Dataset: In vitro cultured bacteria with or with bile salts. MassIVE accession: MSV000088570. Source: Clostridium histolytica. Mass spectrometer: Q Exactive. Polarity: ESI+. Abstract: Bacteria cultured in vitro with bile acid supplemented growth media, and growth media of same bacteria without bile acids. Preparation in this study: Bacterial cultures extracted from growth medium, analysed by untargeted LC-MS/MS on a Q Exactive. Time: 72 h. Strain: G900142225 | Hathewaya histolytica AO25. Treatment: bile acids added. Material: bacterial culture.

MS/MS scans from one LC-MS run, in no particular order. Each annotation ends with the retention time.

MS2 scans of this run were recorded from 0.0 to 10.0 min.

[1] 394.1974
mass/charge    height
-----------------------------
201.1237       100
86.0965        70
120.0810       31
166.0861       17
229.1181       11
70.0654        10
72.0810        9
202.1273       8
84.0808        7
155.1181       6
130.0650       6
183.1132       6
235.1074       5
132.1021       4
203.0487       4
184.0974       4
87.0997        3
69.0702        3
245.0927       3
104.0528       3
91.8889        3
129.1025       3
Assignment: Ion C19H28N3O6+, likely [M+H]+ of C19H27N3O6; structure open. (p = 0.96). RT 2.8 min.
Candidates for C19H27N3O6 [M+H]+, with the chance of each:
0.52 Asp-Ile-Phe, CCC(C)C(NC(=O)C(N)CC(=O)O)C(=O)NC(Cc1ccccc1)C(=O)O
0.07 Asp-Leu-Phe, CC(C)CC(NC(=O)C(N)CC(=O)O)C(=O)NC(Cc1ccccc1)C(=O)O
0.41 none of these
Peaks:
m/z 70.0654 C4H8N+
m/z 72.0810 C4H10N+
m/z 84.0808 C5H10N+
m/z 86.0965 C5H12N+
m/z 120.0810 C8H10N+
m/z 130.0650 C9H8N+
m/z 132.1021 C6H14NO2+
m/z 155.1181 C8H15N2O+
m/z 166.0861 C9H12NO2+
m/z 183.1132 C9H15N2O2+
m/z 201.1237 C9H17N2O3+
m/z 229.1181 C10H17N2O4+
m/z 235.1074 C12H15N2O3+

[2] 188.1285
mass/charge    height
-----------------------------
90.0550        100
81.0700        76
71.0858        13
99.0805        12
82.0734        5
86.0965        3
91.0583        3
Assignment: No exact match. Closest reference: Ala-C8:0, CCCCCCCC(=O)NC(C)C(=O)O ([M+H]+ 216.1594), shifted by -28.0313 (-C2H4). (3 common, 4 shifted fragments) Likely C9H17NO3, observed as [M+H]+. Likely change: C2H4 fewer (chain two carbons shorter). Treat the relationship as a lead only. RT 2.8 min.
Peaks:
m/z 81.0700 C6H9+
m/z 90.0550 C3H8NO2+ (C6H10O lost)
m/z 99.0805 C6H11O+ (C3H7NO2 lost)

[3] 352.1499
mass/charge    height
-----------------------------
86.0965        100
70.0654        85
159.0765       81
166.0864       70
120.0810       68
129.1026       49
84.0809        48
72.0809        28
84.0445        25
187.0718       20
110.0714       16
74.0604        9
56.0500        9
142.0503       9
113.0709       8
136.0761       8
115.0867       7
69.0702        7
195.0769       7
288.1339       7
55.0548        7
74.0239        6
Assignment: Ion C16H22N3O6+, likely [M+H]+ of C16H21N3O6; structure open. (p = 0.74). RT 1.8 min.
Candidates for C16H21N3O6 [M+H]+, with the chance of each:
0.10 Gly-Glu-Phe, NCC(=O)NC(CCC(=O)O)C(=O)NC(Cc1ccccc1)C(=O)O
0.04 Glu-Gly-Phe, NC(CCC(=O)O)C(=O)NCC(=O)NC(Cc1ccccc1)C(=O)O
0.86 none of these
Peaks:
m/z 55.0548 C4H7+
m/z 56.0500 C3H6N+
m/z 69.0702 C5H9+
m/z 70.0654 C4H8N+
m/z 72.0809 C4H10N+
m/z 74.0239 C2H4NO2+
m/z 74.0604 C3H8NO+
m/z 84.0445 C4H6NO+
m/z 84.0809 C5H10N+
m/z 86.0965 C5H12N+
m/z 110.0714 C5H8N3+
m/z 113.0709 C5H9N2O+
m/z 115.0867 C5H11N2O+
m/z 120.0810 C8H10N+
m/z 129.1026 C6H13N2O+
m/z 136.0761 C8H10NO+
m/z 142.0503 C6H8NO3+
m/z 159.0765 C6H11N2O3+
m/z 166.0864 C9H12NO2+
m/z 187.0718 C7H11N2O4+
m/z 195.0769 C9H11N2O3+
m/z 288.1339 C15H18N3O3+ (CH2O2 + H2O lost)

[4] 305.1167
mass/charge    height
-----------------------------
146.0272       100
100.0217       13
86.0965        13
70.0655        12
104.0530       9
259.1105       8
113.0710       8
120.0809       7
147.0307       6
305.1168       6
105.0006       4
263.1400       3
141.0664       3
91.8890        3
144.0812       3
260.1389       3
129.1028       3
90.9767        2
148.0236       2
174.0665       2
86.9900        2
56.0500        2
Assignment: Ion C12H21N2O5S+, likely [M+H]+ of C12H20N2O5S; structure open. (p = 0.94). RT 2.8 min.
Peaks:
m/z 70.0655 C4H8N+
m/z 86.0965 C5H12N+
m/z 100.0217 C4H6NS+
m/z 104.0530 C4H10NS+
m/z 113.0710 C5H9N2O+
m/z 120.0809 C8H10N+
m/z 146.0272 C5H8NO2S+
m/z 259.1105 C11H19N2O3S+ (CH2O2 lost)
m/z 305.1168 precursor

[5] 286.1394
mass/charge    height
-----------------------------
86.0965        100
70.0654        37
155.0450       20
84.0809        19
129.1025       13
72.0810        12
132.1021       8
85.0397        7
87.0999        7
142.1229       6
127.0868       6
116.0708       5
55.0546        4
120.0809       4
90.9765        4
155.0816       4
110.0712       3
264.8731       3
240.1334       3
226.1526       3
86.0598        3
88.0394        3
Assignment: The ion is C12H20N3O5+. (p = 0.92). RT 1.6 min.
Peaks:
m/z 55.0546 C4H7+
m/z 70.0654 C4H8N+
m/z 72.0810 C4H10N+
m/z 84.0809 C5H10N+
m/z 85.0397 C3H5N2O+
m/z 86.0965 C5H12N+
m/z 116.0708 C5H10NO2+
m/z 120.0809 C8H10N+
m/z 127.0868 C6H11N2O+
m/z 129.1025 C6H13N2O+
m/z 132.1021 C6H14NO2+
m/z 142.1229 C8H16NO+
m/z 155.0450 C6H7N2O3+

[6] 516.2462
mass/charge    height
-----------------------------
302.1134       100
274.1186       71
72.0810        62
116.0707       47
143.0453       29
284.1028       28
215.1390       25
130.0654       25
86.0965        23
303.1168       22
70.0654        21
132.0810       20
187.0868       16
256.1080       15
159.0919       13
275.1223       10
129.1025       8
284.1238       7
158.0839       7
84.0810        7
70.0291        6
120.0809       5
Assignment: Ion C25H34N5O7+, likely [M+H]+ of C25H33N5O7; structure open. Class: Polypeptides. (p = 0.97). RT 2.9 min.
Candidates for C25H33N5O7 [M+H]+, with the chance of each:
0.22 CC(C)C(NC(=O)C(Cc1c[nH]c2ccccc12)NC(=O)C(N)CC(=O)O)C(=O)N1CCCC1C(=O)O (in silico)
0.78 none of these
Peaks:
m/z 70.0291 C3H4NO+
m/z 70.0654 C4H8N+
m/z 72.0810 C4H10N+
m/z 84.0810 C5H10N+
m/z 86.0965 C5H12N+
m/z 116.0707 C5H10NO2+
m/z 120.0809 C8H10N+
m/z 129.1025 C6H13N2O+
m/z 130.0654 C9H8N+
m/z 132.0810 C9H10N+
m/z 143.0453 C5H7N2O3+
m/z 159.0919 C10H11N2+
m/z 187.0868 C11H11N2O+
m/z 215.1390 C10H19N2O3+
m/z 256.1080 C14H14N3O2+
m/z 274.1186 C14H16N3O3+
m/z 284.1028 C15H14N3O3+
m/z 284.1238 C12H18N3O5+
m/z 302.1134 C15H16N3O4+

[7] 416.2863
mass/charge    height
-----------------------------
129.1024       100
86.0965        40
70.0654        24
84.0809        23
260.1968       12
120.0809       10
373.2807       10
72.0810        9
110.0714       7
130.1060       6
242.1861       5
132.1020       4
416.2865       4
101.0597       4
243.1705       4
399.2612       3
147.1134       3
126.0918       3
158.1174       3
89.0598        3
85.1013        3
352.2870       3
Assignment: Ion C19H38N5O5+, likely [M+H]+ of C19H37N5O5; structure open. (p = 0.93). RT 2.8 min.
Peaks:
m/z 70.0654 C4H8N+
m/z 72.0810 C4H10N+
m/z 84.0809 C5H10N+
m/z 86.0965 C5H12N+
m/z 101.0597 C5H9O2+
m/z 110.0714 C5H8N3+
m/z 120.0809 C8H10N+
m/z 129.1024 C6H13N2O+
m/z 132.1020 C6H14NO2+
m/z 242.1861 C12H24N3O2+
m/z 260.1968 C12H26N3O3+
m/z 373.2807 C18H37N4O4+ (HNCO lost)
m/z 416.2865 precursor

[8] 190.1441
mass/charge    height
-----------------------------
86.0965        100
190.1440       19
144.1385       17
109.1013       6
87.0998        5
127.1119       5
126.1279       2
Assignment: Ion C9H20NO3+, likely [M+H]+ of C9H19NO3; structure open. Class: Carboxylic acids and derivatives. (p = 0.94). RT 1.0 min.
Candidates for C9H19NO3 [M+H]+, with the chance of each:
0.15 CCC(C)C(NC(C)CO)C(=O)O
0.09 CC(C)CC(NC(C)CO)C(=O)O
0.76 none of these
Peaks:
m/z 86.0965 C5H12N+
m/z 109.1013 C8H13+ (CH7NO3 lost)
m/z 127.1119 C8H15O+ (CH5NO2 lost)
m/z 144.1385 C8H18NO+ (CH2O2 lost)
m/z 190.1440 precursor

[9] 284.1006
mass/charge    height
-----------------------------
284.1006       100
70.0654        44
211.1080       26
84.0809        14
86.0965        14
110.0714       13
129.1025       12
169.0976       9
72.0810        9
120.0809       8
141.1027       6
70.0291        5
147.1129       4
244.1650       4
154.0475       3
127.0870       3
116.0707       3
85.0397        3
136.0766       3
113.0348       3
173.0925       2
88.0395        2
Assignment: The ion is C13H15N3NaO3+. Another ion of the same compound would help confirm this. (p = 0.98). RT 1.2 min.
Peaks:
m/z 70.0291 C3H4NO+
m/z 70.0654 C4H8N+
m/z 72.0810 C4H10N+
m/z 84.0809 C5H10N+
m/z 85.0397 C3H5N2O+
m/z 86.0965 C5H12N+
m/z 88.0395 C3H6NO2+
m/z 110.0714 C5H8N3+
m/z 113.0348 C4H5N2O2+
m/z 116.0707 C5H10NO2+
m/z 120.0809 C8H10N+
m/z 127.0870 C6H11N2O+
m/z 136.0766 C8H10NO+
m/z 141.1027 C7H13N2O+
m/z 154.0475 C5H9NNaO3+
m/z 169.0976 C8H13N2O2+
m/z 173.0925 C7H13N2O3+
m/z 284.1006 precursor

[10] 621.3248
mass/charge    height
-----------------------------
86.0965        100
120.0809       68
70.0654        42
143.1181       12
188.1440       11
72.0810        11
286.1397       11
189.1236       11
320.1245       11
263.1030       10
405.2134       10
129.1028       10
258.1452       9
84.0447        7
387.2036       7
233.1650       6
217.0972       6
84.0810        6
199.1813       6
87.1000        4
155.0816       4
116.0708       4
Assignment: Ion C29H45N6O9+, likely [M+H]+ of C29H44N6O9; structure open. (p = 0.98). RT 2.9 min.
Peaks:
m/z 70.0654 C4H8N+
m/z 72.0810 C4H10N+
m/z 84.0447 C4H6NO+
m/z 84.0810 C5H10N+
m/z 86.0965 C5H12N+
m/z 120.0809 C8H10N+
m/z 129.1028 C6H13N2O+
m/z 143.1181 C7H15N2O+
m/z 155.0816 C7H11N2O2+
m/z 188.1440 C13H18N+
m/z 189.1236 C8H17N2O3+
m/z 199.1813 C11H23N2O+
m/z 217.0972 C12H13N2O2+
m/z 233.1650 C14H21N2O+
m/z 258.1452 C11H20N3O4+
m/z 286.1397 C12H20N3O5+
m/z 320.1245 C15H18N3O5+

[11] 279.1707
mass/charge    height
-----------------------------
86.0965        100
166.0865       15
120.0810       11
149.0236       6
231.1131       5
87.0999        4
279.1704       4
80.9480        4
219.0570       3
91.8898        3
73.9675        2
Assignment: Ion C15H23N2O3+, likely [M+H]+ of C15H22N2O3; structure open. (p = 0.99). RT 2.9 min.
Candidates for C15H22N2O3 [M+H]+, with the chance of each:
0.21 H-Leu-Phe-OH, CC(C)CC(N)C(=O)NC(Cc1ccccc1)C(=O)O
0.12 H-Ile-Phe, CCC(C)C(N)C(=O)NC(Cc1ccccc1)C(=O)O
0.67 none of these
Peaks:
m/z 86.0965 C5H12N+
m/z 120.0810 C8H10N+
m/z 149.0236 C8H5O3+
m/z 166.0865 C9H12NO2+
m/z 231.1131 C13H15N2O2+ (C2H8O lost)
m/z 279.1704 precursor

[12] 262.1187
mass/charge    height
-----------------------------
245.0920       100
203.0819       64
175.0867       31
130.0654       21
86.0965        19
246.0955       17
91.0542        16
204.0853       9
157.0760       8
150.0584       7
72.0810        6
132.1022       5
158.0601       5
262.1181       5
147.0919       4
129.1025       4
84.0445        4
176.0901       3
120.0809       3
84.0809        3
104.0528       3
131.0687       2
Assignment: The ion is C13H16N3O3+. (p = 1.00). RT 1.2 min.
Candidates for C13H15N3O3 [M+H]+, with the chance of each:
0.11 Trp-gly, NC(Cc1c[nH]c2ccccc12)C(=O)NCC(=O)O
0.89 none of these
Peaks:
m/z 72.0810 C4H10N+
m/z 86.0965 C5H12N+
m/z 91.0542 C7H7+
m/z 130.0654 C9H8N+
m/z 157.0760 C10H9N2+
m/z 158.0601 C10H8NO+
m/z 175.0867 C10H11N2O+ (C3H5NO2 lost)
m/z 203.0819 C11H11N2O2+ (C2H5NO lost)
m/z 245.0920 C13H13N2O3+ (NH3 lost)
m/z 262.1181 precursor

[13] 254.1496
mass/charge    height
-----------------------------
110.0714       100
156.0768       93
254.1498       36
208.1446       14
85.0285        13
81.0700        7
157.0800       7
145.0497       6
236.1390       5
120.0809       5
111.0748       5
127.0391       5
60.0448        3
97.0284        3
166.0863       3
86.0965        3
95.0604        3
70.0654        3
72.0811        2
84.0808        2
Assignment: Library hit: CCCCCC(=O)NC(Cc1c[nH]cn1)C(=O)O; C12H19N3O3; [M+H]+. Could also be His-C6:0 (CCCCCC(=O)NC(Cc1ncc[nH]1)C(=O)O). RT 1.1 min.
Peaks:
m/z 70.0654 C4H8N+
m/z 72.0811 C4H10N+
m/z 81.0700 C6H9+
m/z 84.0808 C5H10N+
m/z 86.0965 C5H12N+
m/z 95.0604 C5H7N2+
m/z 110.0714 C5H8N3+
m/z 120.0809 C8H10N+
m/z 156.0768 C6H10N3O2+ (C6H10O lost)
m/z 208.1446 C11H18N3O+ (CH2O2 lost)
m/z 236.1390 C12H18N3O2+ (H2O lost)
m/z 254.1498 precursor

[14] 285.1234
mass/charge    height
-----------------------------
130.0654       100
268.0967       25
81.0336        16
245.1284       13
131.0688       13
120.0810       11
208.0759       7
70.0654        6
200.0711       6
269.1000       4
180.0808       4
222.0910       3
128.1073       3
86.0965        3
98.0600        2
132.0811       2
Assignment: Ion C16H17N2O3+, likely [M+H]+ of C16H16N2O3; structure open. (p = 0.90). RT 2.8 min.
Peaks:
m/z 70.0654 C4H8N+
m/z 81.0336 C5H5O+
m/z 120.0810 C8H10N+
m/z 130.0654 C9H8N+
m/z 200.0711 C12H10NO2+ (C4H7NO lost)
m/z 208.0759 C14H10NO+ (C2H7NO2 lost)
m/z 268.0967 C16H14NO3+ (NH3 lost)

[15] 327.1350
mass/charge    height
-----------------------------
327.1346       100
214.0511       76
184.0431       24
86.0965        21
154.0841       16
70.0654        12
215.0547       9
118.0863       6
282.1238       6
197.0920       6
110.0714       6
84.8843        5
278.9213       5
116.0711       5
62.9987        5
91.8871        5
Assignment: Ion C13H24N2NaO4S+, likely [M+Na]+ of C13H24N2O4S; structure open. Class: Carboxylic acids and derivatives. (p = 0.93). RT 2.9 min.
Candidates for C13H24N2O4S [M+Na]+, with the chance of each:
0.16 N-acetyl-methionyl-isoleucine, CCC(C)C(NC(=O)C(CCSC)NC(C)=O)C(=O)O
0.84 none of these
Peaks:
m/z 70.0654 C4H8N+
m/z 86.0965 C5H12N+
m/z 116.0711 C5H10NO2+
m/z 118.0863 C5H12NO2+
m/z 154.0841 C6H13NNaO2+
m/z 184.0431 C8H10NO2S+
m/z 197.0920 C9H13N2O3+
m/z 214.0511 C7H13NNaO3S+
m/z 327.1346 precursor

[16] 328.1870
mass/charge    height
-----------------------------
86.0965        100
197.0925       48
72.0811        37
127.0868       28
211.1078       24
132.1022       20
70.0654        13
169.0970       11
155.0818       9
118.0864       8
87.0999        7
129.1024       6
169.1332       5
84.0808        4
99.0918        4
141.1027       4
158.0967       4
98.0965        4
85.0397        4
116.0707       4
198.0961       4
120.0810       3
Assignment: Ion C15H26N3O5+, likely [M+H]+ of C15H25N3O5; structure open. (p = 0.86). RT 2.7 min.
Peaks:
m/z 70.0654 C4H8N+
m/z 72.0811 C4H10N+
m/z 84.0808 C5H10N+
m/z 86.0965 C5H12N+
m/z 98.0965 C6H12N+
m/z 99.0918 C5H11N2+
m/z 118.0864 C5H12NO2+
m/z 127.0868 C6H11N2O+
m/z 129.1024 C6H13N2O+
m/z 132.1022 C6H14NO2+
m/z 141.1027 C7H13N2O+
m/z 155.0818 C7H11N2O2+
m/z 158.0967 C11H12N+
m/z 169.0970 C8H13N2O2+
m/z 169.1332 C9H17N2O+
m/z 197.0925 C9H13N2O3+
m/z 211.1078 C10H15N2O3+

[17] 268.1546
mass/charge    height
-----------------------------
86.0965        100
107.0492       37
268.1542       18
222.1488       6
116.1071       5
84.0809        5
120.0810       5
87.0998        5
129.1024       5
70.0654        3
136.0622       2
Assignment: The ion is C14H22NO4+. (p = 0.97). RT 2.5 min.
Peaks:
m/z 84.0809 C5H10N+
m/z 86.0965 C5H12N+
m/z 107.0492 C7H7O+
m/z 116.1071 C6H14NO+
m/z 120.0810 C8H10N+
m/z 222.1488 C13H20NO2+ (CH2O2 lost)
m/z 268.1542 precursor

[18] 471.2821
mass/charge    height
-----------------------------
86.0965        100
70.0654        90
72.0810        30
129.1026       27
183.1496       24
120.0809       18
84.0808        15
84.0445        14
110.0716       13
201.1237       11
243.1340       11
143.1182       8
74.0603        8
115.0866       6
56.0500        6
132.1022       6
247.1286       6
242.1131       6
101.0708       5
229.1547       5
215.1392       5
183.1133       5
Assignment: The ion is C22H39N4O7+. (p = 0.98). RT 2.8 min.
Peaks:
m/z 56.0500 C3H6N+
m/z 70.0654 C4H8N+
m/z 72.0810 C4H10N+
m/z 74.0603 C3H8NO+
m/z 84.0445 C4H6NO+
m/z 84.0808 C5H10N+
m/z 86.0965 C5H12N+
m/z 101.0708 C4H9N2O+
m/z 110.0716 C5H8N3+
m/z 115.0866 C5H11N2O+
m/z 120.0809 C8H10N+
m/z 129.1026 C6H13N2O+
m/z 132.1022 C6H14NO2+
m/z 143.1182 C7H15N2O+
m/z 183.1133 C9H15N2O2+
m/z 183.1496 C10H19N2O+
m/z 201.1237 C9H17N2O3+
m/z 215.1392 C10H19N2O3+
m/z 229.1547 C11H21N2O3+
m/z 242.1131 C10H16N3O4+
m/z 243.1340 C11H19N2O4+
m/z 247.1286 C10H19N2O5+

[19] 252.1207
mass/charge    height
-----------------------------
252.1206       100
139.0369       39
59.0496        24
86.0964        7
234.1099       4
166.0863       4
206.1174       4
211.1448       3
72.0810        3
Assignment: Ion C11H19NNaO4+, likely [M+Na]+ of C11H19NO4; structure open. (p = 0.98). RT 2.7 min.
Peaks:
m/z 59.0496 C3H7O+
m/z 72.0810 C4H10N+
m/z 86.0964 C5H12N+
m/z 139.0369 C5H8NaO3+
m/z 166.0863 C9H12NO2+ (C2H7NaO2 lost)
m/z 234.1099 C11H17NNaO3+ (H2O lost)
m/z 252.1206 precursor

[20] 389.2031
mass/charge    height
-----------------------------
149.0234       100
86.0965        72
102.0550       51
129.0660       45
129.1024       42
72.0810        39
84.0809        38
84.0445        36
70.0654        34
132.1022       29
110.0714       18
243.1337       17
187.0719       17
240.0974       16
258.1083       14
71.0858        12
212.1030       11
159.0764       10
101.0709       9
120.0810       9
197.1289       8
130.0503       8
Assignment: Ion C16H29N4O7+, likely [M+H]+ of C16H28N4O7; structure open. (p = 0.91). RT 1.0 min.
Peaks:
m/z 70.0654 C4H8N+
m/z 71.0858 C5H11+
m/z 72.0810 C4H10N+
m/z 84.0445 C4H6NO+
m/z 84.0809 C5H10N+
m/z 86.0965 C5H12N+
m/z 101.0709 C4H9N2O+
m/z 102.0550 C4H8NO2+
m/z 110.0714 C5H8N3+
m/z 120.0810 C8H10N+
m/z 129.0660 C5H9N2O2+
m/z 129.1024 C6H13N2O+
m/z 130.0503 C5H8NO3+
m/z 132.1022 C6H14NO2+
m/z 149.0234 C8H5O3+
m/z 159.0764 C6H11N2O3+
m/z 187.0719 C7H11N2O4+
m/z 197.1289 C10H17N2O2+
m/z 212.1030 C9H14N3O3+
m/z 240.0974 C10H14N3O4+
m/z 243.1337 C11H19N2O4+
m/z 258.1083 C10H16N3O5+

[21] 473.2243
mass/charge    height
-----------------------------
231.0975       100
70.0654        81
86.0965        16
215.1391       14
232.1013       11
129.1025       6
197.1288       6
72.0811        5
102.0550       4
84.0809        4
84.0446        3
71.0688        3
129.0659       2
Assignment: The ion is C20H33N4O9+. (p = 1.00). RT 1.4 min.
Peaks:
m/z 70.0654 C4H8N+
m/z 72.0811 C4H10N+
m/z 86.0965 C5H12N+
m/z 102.0550 C4H8NO2+
m/z 129.1025 C6H13N2O+
m/z 197.1288 C10H17N2O2+
m/z 215.1391 C10H19N2O3+
m/z 231.0975 C9H15N2O5+

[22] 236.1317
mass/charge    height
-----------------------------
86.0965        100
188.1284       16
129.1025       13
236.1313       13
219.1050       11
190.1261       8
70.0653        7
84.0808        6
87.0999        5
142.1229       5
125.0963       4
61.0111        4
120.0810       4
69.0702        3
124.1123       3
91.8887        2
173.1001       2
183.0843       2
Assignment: Ion C10H22NO3S+, likely [M+H]+ of C10H21NO3S; structure open. (p = 0.96). RT 2.3 min.
Peaks:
m/z 70.0653 C4H8N+
m/z 84.0808 C5H10N+
m/z 86.0965 C5H12N+
m/z 142.1229 C8H16NO+ (C2H6O2S lost)
m/z 188.1284 C9H18NO3+ (CH4S lost)
m/z 190.1261 C9H20NOS+ (CH2O2 lost)
m/z 219.1050 C10H19O3S+ (NH3 lost)
m/z 236.1313 precursor

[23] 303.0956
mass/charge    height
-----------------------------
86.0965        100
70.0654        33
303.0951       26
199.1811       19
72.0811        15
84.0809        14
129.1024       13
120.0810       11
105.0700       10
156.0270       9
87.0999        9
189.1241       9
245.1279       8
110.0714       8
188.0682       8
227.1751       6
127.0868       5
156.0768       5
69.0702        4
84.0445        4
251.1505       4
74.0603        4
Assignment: Ion C13H16N2NaO5+, likely [M+Na]+ of C13H16N2O5; structure open. (p = 0.99). RT 1.2 min.
Candidates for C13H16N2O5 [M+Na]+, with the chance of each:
0.14 Asp-Phe, NC(CC(=O)O)C(=O)NC(Cc1ccccc1)C(=O)O
0.04 H-phe-asp-oh, NC(Cc1ccccc1)C(=O)NC(CC(=O)O)C(=O)O
0.82 none of these
Peaks:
m/z 69.0702 C5H9+
m/z 70.0654 C4H8N+
m/z 72.0811 C4H10N+
m/z 84.0445 C4H6NO+
m/z 84.0809 C5H10N+
m/z 86.0965 C5H12N+
m/z 105.0700 C8H9+
m/z 120.0810 C8H10N+
m/z 127.0868 C6H11N2O+
m/z 129.1024 C6H13N2O+
m/z 156.0270 C4H7NNaO4+
m/z 188.0682 C9H11NNaO2+
m/z 303.0951 precursor

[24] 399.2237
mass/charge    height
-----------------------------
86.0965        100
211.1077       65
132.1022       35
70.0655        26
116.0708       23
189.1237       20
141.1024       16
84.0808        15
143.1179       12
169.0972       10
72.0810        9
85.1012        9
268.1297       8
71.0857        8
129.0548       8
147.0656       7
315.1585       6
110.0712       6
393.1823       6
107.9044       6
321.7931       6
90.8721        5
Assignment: The ion is C18H31N4O6+. (p = 0.97). RT 3.0 min.
Peaks:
m/z 70.0655 C4H8N+
m/z 71.0857 C5H11+
m/z 72.0810 C4H10N+
m/z 84.0808 C5H10N+
m/z 85.1012 C6H13+
m/z 86.0965 C5H12N+
m/z 110.0712 C5H8N3+
m/z 116.0708 C5H10NO2+
m/z 129.0548 C6H9O3+
m/z 132.1022 C6H14NO2+
m/z 141.1024 C7H13N2O+
m/z 143.1179 C7H15N2O+
m/z 147.0656 C6H11O4+
m/z 169.0972 C8H13N2O2+
m/z 189.1237 C8H17N2O3+
m/z 211.1077 C10H15N2O3+
m/z 268.1297 C12H18N3O4+

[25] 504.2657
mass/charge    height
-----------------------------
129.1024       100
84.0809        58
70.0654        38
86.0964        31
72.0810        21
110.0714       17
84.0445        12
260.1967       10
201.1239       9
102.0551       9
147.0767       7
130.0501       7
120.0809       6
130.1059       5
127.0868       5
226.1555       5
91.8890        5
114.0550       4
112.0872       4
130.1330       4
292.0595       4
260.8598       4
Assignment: Ion C21H38N5O9+, likely [M+H]+ of C21H37N5O9; structure open. (p = 0.98). RT 0.7 min.
Peaks:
m/z 70.0654 C4H8N+
m/z 72.0810 C4H10N+
m/z 84.0445 C4H6NO+
m/z 84.0809 C5H10N+
m/z 86.0964 C5H12N+
m/z 102.0551 C4H8NO2+
m/z 110.0714 C5H8N3+
m/z 112.0872 C5H10N3+
m/z 114.0550 C5H8NO2+
m/z 120.0809 C8H10N+
m/z 127.0868 C6H11N2O+
m/z 129.1024 C6H13N2O+
m/z 130.0501 C5H8NO3+
m/z 147.0767 C5H11N2O3+
m/z 201.1239 C9H17N2O3+
m/z 226.1555 C11H20N3O2+
m/z 260.1967 C12H26N3O3+
